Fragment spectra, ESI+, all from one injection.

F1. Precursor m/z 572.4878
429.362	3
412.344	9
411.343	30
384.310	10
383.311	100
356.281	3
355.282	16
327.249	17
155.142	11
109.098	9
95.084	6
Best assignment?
triacylglycerol; TG 30:0; C33H62O6; [M+NH4]+. Elutes at 19.1 min.
Peak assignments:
411.343 C25H47O4+
384.310 C22H42NO4+
383.311 C23H43O4+
355.282 C21H39O4+
327.249 C19H35O4+
155.142 C10H19O+
95.084 C7H11+

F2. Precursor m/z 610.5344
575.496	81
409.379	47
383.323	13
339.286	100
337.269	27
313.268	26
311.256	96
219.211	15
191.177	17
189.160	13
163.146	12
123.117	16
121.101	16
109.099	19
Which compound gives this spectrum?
[M+NH4]+ of DG 16:1_18:1, C37H68O5 (rule-based lipid annotation). Elutes at 19.6 min.
Peak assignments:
339.286 C21H39O3+
311.256 C19H35O3+
123.117 C9H15+

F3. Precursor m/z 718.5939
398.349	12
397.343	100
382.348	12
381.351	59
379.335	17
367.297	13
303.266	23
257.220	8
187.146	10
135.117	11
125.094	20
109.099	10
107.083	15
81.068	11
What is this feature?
The ion is C44H80NO6+. Elutes at 19.8 min.
Peak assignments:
397.343 C28H45O+
379.335 C28H43+
367.297 C26H39O+
303.266 C21H35O+
187.146 C14H19+
135.117 C10H15+

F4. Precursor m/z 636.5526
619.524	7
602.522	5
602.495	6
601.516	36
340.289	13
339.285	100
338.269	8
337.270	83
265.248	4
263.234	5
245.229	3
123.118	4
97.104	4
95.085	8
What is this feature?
Level 3: DG 18:1_18:2 | C39H70O5 | [M+NH4]+. Elutes at 19.8 min.
Peak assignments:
619.524 C39H71O5+
601.516 C39H69O4+
337.270 C21H37O3+
95.085 C7H11+

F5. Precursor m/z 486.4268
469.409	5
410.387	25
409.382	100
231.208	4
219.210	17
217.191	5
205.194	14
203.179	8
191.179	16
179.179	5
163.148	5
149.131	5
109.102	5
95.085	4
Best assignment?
Ion C32H56NO2+, likely [M+NH4]+ of C32H52O2; structure open. Class: Prenol lipids. Elutes at 19.9 min.
Peak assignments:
409.382 C30H49+
231.208 C17H27+
219.210 C16H27+
205.194 C15H25+
203.179 C15H23+
179.179 C13H23+
95.085 C7H11+
Candidates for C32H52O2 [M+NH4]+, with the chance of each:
19% lupeol acetate, C=C(C)C1CCC2(C)CCC3(C)C(CCC4C5(C)CCC(OC(C)=O)C(C)(C)C5CCC43C)C12
12% taraxasterol acetate, C=C1CCC2(C)CCC3(C)C(CCC4C5(C)CCC(OC(C)=O)C(C)(C)C5CCC43C)C2C1C
9% Germanicol acetate, CC(=O)OC1CCC2(C)C(CCC3(C)C2CCC2C4=CC(C)(C)CCC4(C)CCC23C)C1(C)C
60% none of these

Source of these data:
Organism or sample type: Euphorbia abdelkuri
Instrument: maXis
Preparation in this study: Frozen whole plants ground, extracted with ethyl acetate then acetonitrile under sonication, redissolved at 10 mg/ml in methanol/acetonitrile 3:7 with ammonium formate; qTOF maXis II, ESI positive, reverse phase C18.
Material: whole plant, pooled specimens
Extract: ethyl acetate then acetonitrile
Setting: botanical garden greenhouse
Method: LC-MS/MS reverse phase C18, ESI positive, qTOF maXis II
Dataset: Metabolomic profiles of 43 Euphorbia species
